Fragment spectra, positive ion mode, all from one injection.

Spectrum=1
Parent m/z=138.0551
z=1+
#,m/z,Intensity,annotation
1,138.0551,100,C7H8NO2+ (precursor)
2,94.0654,38,C6H8N+ (CO2 lost)
3,92.0498,24,C6H6N+ (CH2O2 lost)
4,110.0608,20,C6H8NO+ (CO lost)
5,93.0577,10,C6H7N+•
6,79.0423,7,C5H5N+•
7,91.0545,5,
8,119.0355,4,
9,96.0481,4,
10,78.0348,4,C5H4N+ (C2H4O2 lost)
11,107.0495,3,
12,136.0622,3,
13,136.0407,2,
14,95.0684,2,
15,65.0397,2,
16,111.0629,1,
END
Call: Ion formula C7H8NO2+; adduct and structure open. Class: Pyridines and derivatives. Estimated probability 1.00. It comes off at 0.3 min.

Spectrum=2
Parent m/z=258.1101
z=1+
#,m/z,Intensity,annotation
1,124.9998,100,C2H6O4P+ (C6H15NO2 lost)
2,184.0734,71,C5H15NO4P+ phosphocholine head group
3,104.1073,50,C5H14NO+ choline
4,86.0971,21,C5H12N+ (C3H9O6P lost)
5,124.0391,15,
6,98.9848,15,H4O4P+ (C8H17NO2 lost)
7,258.1085,6,C8H21NO6P+ (precursor)
8,166.0643,6,
9,185.0757,4,
10,130.0871,4,
11,143.0092,4,
12,155.0817,3,
13,126.0067,3,
END
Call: Neutral formula C8H20NO6P ([M+H]+); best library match Glycero-3-phosphocholine, SMILES C[N+](C)(C)CCOP(=O)([O-])OCC(O)CO. A positional isomer or stereoisomer could give the same spectrum. It comes off at 0.3 min.

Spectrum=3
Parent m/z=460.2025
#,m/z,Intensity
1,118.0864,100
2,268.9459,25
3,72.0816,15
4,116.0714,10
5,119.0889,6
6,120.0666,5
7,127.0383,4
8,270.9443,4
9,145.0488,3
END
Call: No confident match or formula. It comes off at 0.3 min.

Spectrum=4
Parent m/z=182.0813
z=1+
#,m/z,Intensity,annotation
1,91.0547,100,C7H7+ benzyl/tropylium
2,136.0757,88,C8H10NO+ tyrosine immonium
3,119.0495,67,C8H7O+ (CH5NO2 lost)
4,123.0439,63,C7H7O2+ (C2H5NO lost)
5,95.0497,47,C6H7O+ (piece *c1ccc(O)cc1)
6,107.0488,19,C7H7O+ hydroxybenzyl
7,105.0451,14,
8,147.0444,8,C9H7O2+ (H2O + NH3 lost)
9,118.0644,8,C8H8N+ (CH2O2 + H2O lost)
10,120.0530,6,
11,137.0796,6,
12,92.0586,5,
13,109.0656,5,C7H9O+ (piece *Cc1ccc(O)cc1)
14,103.0550,3,C8H7+ (CH5NO3 lost)
END
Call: [M+H]+ of Tyrosine (C9H11NO3); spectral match. NC(Cc1ccc(O)cc1)C(=O)O No standard was run, so an isomer is possible. It comes off at 0.4 min.

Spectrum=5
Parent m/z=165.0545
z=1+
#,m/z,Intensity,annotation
1,91.0544,100,C7H7+ (C2H2O3 lost)
2,95.0497,71,C6H7O+ (C3H2O2 lost)
3,119.0493,41,C8H7O+ (CH2O2 lost)
4,151.0759,40,
5,105.0455,35,
6,123.0445,30,C7H7O2+ (C2H2O lost)
7,136.0519,28,C8H8O2+•
8,103.0557,10,
9,65.0408,9,
10,108.0585,9,
11,77.0372,7,
12,135.0443,6,C8H7O2+ (CH2O lost)
13,104.0573,6,
END
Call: Ion formula C9H9O3+; adduct and structure open. Possibly formed in the source. Estimated probability 1.00. It comes off at 0.4 min.

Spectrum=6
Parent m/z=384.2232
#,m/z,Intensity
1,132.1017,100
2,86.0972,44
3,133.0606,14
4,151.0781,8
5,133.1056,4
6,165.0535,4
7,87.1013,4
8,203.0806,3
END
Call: No confident match or formula. It comes off at 0.4 min.

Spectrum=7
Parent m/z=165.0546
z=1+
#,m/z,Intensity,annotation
1,91.0546,100,C7H7+ (C2H2O3 lost)
2,151.0755,53,
3,119.0489,45,C8H7O+ (CH2O2 lost)
4,136.0526,38,C8H8O2+•
5,95.0496,32,C6H7O+ (C3H2O2 lost)
6,105.0456,13,
7,123.0425,12,
8,108.0570,6,
9,65.0402,6,
10,103.0569,6,
11,135.0437,6,C8H7O2+ (CH2O lost)
12,77.0411,5,
13,107.0505,5,
END
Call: Ion formula C9H9O3+; adduct and structure open. Possibly formed in the source. Estimated probability 1.00. It comes off at 0.4 min.

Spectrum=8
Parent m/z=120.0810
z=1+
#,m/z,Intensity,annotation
1,103.0546,100,C8H7+ (NH3 lost)
2,105.0447,68,
3,91.0552,38,C7H7+ (CH3N lost)
4,95.0501,28,
5,77.0394,23,C6H5+ (C2H5N lost)
6,120.0806,21,C8H10N+ (precursor)
7,118.0651,11,
8,104.0570,10,
9,102.0462,7,
10,93.0696,4,C7H9+ (HCN lost)
11,92.0591,4,
END
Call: Ion formula C8H10N+; adduct and structure open. Possibly formed in the source. Estimated probability 0.97. It comes off at 0.5 min.

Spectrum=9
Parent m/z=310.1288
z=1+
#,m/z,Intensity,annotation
1,120.0809,100,C8H10N+ (C7H10O6 lost)
2,166.0862,43,C9H12NO2+ (C6H8O4 lost)
3,136.0755,36,C8H10NO+ (C7H10O5 lost)
4,165.0555,32,C9H9O3+ (C6H11NO3 lost)
5,132.0807,29,C9H10N+ (C6H10O6 lost)
6,264.1215,23,
7,123.0446,19,C7H7O2+ (C8H13NO4 lost)
8,202.0873,15,C12H12NO2+ (C3H8O4 lost)
9,144.0799,14,C10H10N+ (C5H10O6 lost)
10,246.1149,11,
11,112.0382,10,
12,103.0531,9,
13,147.0419,9,
14,161.0681,9,
15,119.0498,8,C8H7O+ (C7H13NO5 lost)
16,292.1208,8,
17,178.0860,8,C10H12NO2+ (C5H8O4 lost)
18,162.0927,7,
19,130.0502,7,C5H8NO3+ (C10H12O3 lost)
20,149.0553,7,
21,166.0548,7,
22,84.0447,6,C4H6NO+
23,133.0850,6,
24,107.0517,5,
25,248.0945,5,
26,131.0483,5,C9H7O+ (C6H13NO5 lost)
27,91.0537,5,C7H7+
28,143.0580,5,
29,310.1317,5,C15H20NO6+ (precursor)
30,244.0940,4,
31,146.0633,4,
32,137.0688,4,
33,182.0815,4,
34,198.0928,4,
35,147.0821,4,
36,163.0415,4,
END
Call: Ion formula C15H20NO6+; adduct and structure open. Estimated probability 0.99. It comes off at 0.6 min.
Candidates for C15H21NO7 [M+H-H2O]+, with the chance of each: O=CC(NC(Cc1ccccc1)C(=O)O)C(O)C(O)C(O)CO (27%); not listed (73%)

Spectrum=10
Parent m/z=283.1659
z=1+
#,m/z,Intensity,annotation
1,153.0551,100,C8H9O3+ (C6H14N2O lost)
2,266.1395,15,C14H20NO4+ (NH3 lost)
3,154.0602,12,
4,138.0312,6,
5,167.0689,3,
END
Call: C14H23N2O4+; most likely C14H22N2O4 as [M+H]+. No structure assigned. Class: Phenols. Estimated probability 0.97. It comes off at 0.8 min.
Candidates for C14H22N2O4 [M+H]+, with the chance of each: COc1c(O)ccc(CCC(=O)NCCCCN)c1O (in silico) (14%); not listed (86%)

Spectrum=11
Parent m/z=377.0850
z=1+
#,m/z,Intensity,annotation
1,163.0386,100,C9H7O3+
2,215.0526,31,C7H12NaO6+ (C9H6O3 lost)
3,377.0864,23,C16H18NaO9+ (precursor)
4,145.0271,22,
5,135.0444,21,C8H7O2+
6,164.0441,15,
7,188.0682,10,
8,359.0724,10,
9,117.0315,8,C6H6NaO+
10,185.0221,8,
11,197.0408,7,
12,274.0319,4,
13,255.0098,4,
14,161.0114,4,
15,203.0287,4,
16,273.0205,4,
17,118.0371,4,
18,116.0721,4,
19,107.0486,4,
20,163.0047,4,
21,231.0177,4,
END
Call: C16H18O9, [M+Na]+: Chlorogenic Acid or an isomer (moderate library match). C1(O)C(O)CC(O)(C(=O)O)CC1OC(=O)C=Cc1ccc(O)c(O)c1 The isomer Cryptochlorogenic acid (O=C(C=Cc1ccc(O)c(O)c1)OC1C(O)CC(O)(C(=O)O)CC1O) fits about as well. It comes off at 0.9 min.

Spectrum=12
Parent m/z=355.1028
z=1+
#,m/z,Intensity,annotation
1,163.0390,100,C9H7O3+ (C7H12O6 lost)
2,135.0439,15,C8H7O2+
3,145.0283,13,C9H5O2+
4,164.0423,9,
5,117.0336,4,C8H5O+
END
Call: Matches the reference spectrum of Chlorogenic Acid. Formula C16H18O9, ion [M+H]+, structure c1(C=CC(=O)OC2CC(O)(C(=O)O)CC(O)C2O)ccc(O)c(O)c1. The spectrum does not separate it from Cryptochlorogenic acid (O=C(C=Cc1ccc(O)c(O)c1)OC1C(O)CC(O)(C(=O)O)CC1O). It comes off at 0.9 min.

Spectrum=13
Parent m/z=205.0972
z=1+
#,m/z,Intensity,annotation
1,146.0600,100,C9H8NO+ (C2H5NO lost)
2,118.0654,91,C8H8N+ (piece *c1c[nH]c2ccccc12)
3,143.0728,50,C10H9N+•
4,144.0804,48,C10H10N+ (CH3NO2 lost)
5,132.0808,32,C9H10N+ (piece *Cc1c[nH]c2ccccc12)
6,142.0650,24,C10H8N+ (CH5NO2 lost)
7,170.0600,18,C11H8NO+ (H2O + NH3 lost)
8,130.0652,18,C9H8N+ indolylmethyl (quinolinium)
9,188.0707,17,C11H10NO2+ (NH3 lost)
10,159.0916,16,C10H11N2+ tryptophan immonium
11,115.0545,16,C9H7+ (C2H6N2O2 lost)
12,117.0590,13,
13,147.0634,7,
14,119.0684,6,
15,91.0548,6,C7H7+ (C4H6N2O2 lost)
16,155.0602,5,
17,145.0835,4,
18,160.0760,3,
END
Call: Neutral formula C11H12N2O2 ([M+H]+); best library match Tryptophan, SMILES NC(Cc1c[nH]c2ccccc12)C(=O)O. It comes off at 0.9 min.

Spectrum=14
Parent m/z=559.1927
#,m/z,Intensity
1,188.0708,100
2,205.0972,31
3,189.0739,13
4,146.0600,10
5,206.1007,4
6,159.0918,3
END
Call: No annotation. It comes off at 0.9 min.

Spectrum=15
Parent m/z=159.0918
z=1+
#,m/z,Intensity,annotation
1,130.0653,100,C9H8N+ (CH3N lost)
2,117.0574,96,C8H7N+•
3,132.0815,83,C9H10N+ (HCN lost)
4,115.0549,67,C9H7+ (CH4N2 lost)
5,142.0656,42,C10H8N+ (NH3 lost)
6,143.0718,22,
7,159.0912,21,C10H11N2+ (precursor)
8,131.0703,15,
9,116.0504,14,C8H6N+ (C2H5N lost)
10,118.0622,10,
11,133.0828,9,
12,140.0484,8,
13,132.0489,6,
14,105.0702,6,C8H9+ (C2H2N2 lost)
15,141.0558,4,
16,89.0379,4,
17,128.0444,4,
18,103.0552,4,
19,157.0815,3,
20,105.0458,3,
END
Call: C10H11N2+; most likely C10H10N2 as [M+H]+. No structure assigned. Estimated probability 0.94. It comes off at 1.0 min.
Candidates for C10H10N2 [M+H]+, with the chance of each: 1,2,3,4-tetrahydropyrrolo[2,3-b]indole, c1ccc2c3c([nH]c2c1)NCC3 (39%); 3-(aziridin-2-yl)-1H-indole, c1ccc2c(C3CN3)c[nH]c2c1 (10%); 2-(1H-indol-3-yl)ethanimine, N=CCc1c[nH]c2ccccc12 (6%); not listed (45%)

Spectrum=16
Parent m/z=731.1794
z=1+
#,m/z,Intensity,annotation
1,377.0848,100,C16H18NaO9+
2,163.0394,38,C9H7O3+
3,199.0605,20,C9H11O5+
4,378.0891,16,
5,215.0524,11,C7H12NaO6+
6,164.0422,6,
7,185.0198,5,
8,359.0743,5,C16H16NaO8+
9,197.0404,4,
10,383.0978,4,
END
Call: Ion formula C32H36NaO18+; adduct and structure open. Class: Organooxygen compounds. Estimated probability 1.00. It comes off at 1.0 min.

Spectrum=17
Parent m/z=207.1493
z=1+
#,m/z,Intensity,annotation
1,91.0550,100,C7H7+ (C5H12N2O lost)
2,190.1221,33,C12H16NO+ (NH3 lost)
3,118.0654,20,C8H8N+ (C4H11NO lost)
4,146.0594,18,
5,143.0727,15,C10H9N+•
6,72.0817,12,C4H10N+ (C8H9NO lost)
7,144.0800,11,C10H10N+ (C2H9NO lost)
8,130.0653,11,C9H8N+ (C3H11NO lost)
9,142.0668,7,
10,136.0765,7,C8H10NO+ (C4H9N lost)
11,132.0816,6,C9H10N+ (C3H9NO lost)
12,92.0568,5,
13,115.0549,4,C9H7+ (C3H12N2O lost)
14,120.0819,4,
15,117.0625,4,
16,159.0924,4,
17,188.0738,4,
END
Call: C12H19N2O+; most likely C12H18N2O as [M+H]+. No structure assigned. Estimated probability 0.97. It comes off at 1.1 min.
Candidates for C12H18N2O [M+H]+, with the chance of each: N-(4-aminobutyl)-2-phenylacetamide, NCCCCNC(=O)Cc1ccccc1 (in silico) (21%); not listed (79%)

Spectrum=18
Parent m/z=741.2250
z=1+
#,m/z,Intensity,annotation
1,271.0607,100,C15H11O5+
2,579.1719,21,C27H31O14+ (C6H10O5 lost)
3,272.0631,15,
4,433.1127,10,C21H21O10+
5,741.2230,6,C33H41O19+ (precursor)
6,580.1751,5,
7,273.0669,3,
END
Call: Ion formula C33H41O19+; adduct and structure open. Class: Flavonoids. Estimated probability 1.00. It comes off at 1.2 min.
Candidates, with the chance of each: Pelargonidin 3-robinobioside-5-glucoside, CC1OC(OCC2OC(Oc3cc4c(OC5OC(CO)C(O)C(O)C5O)cc(O)cc4[o+]c3-c3ccc(O)cc3)C(O)C(O)C2O)C(O)C(O)C1O as [M]+ (15%); CC1OC(OC2C(Oc3cc(O)c4c(=O)cc(-c5ccc(OC6OC(CO)C(O)C(O)C6O)cc5)oc4c3)OC(CO)C(O)C2O)C(O)C(O)C1O as [M+H]+ (6%); CC1OC(OCC2OC(Oc3cc4c(O)cc(OC5OC(CO)C(O)C(O)C5O)cc4[o+]c3-c3ccc(O)cc3)C(O)C(O)C2O)C(O)C(O)C1O as [M]+ (3%); not listed (76%)

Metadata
Source given for the study: food metagenome
Acquired on: maXis
Preparation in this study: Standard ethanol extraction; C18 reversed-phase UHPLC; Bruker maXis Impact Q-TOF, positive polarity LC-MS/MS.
Sample: method: C18 RP-UHPLC, positive mode, maXis Impact; extract: ethanol
Project: GFOP - Food - Plate12 fruit vegetable
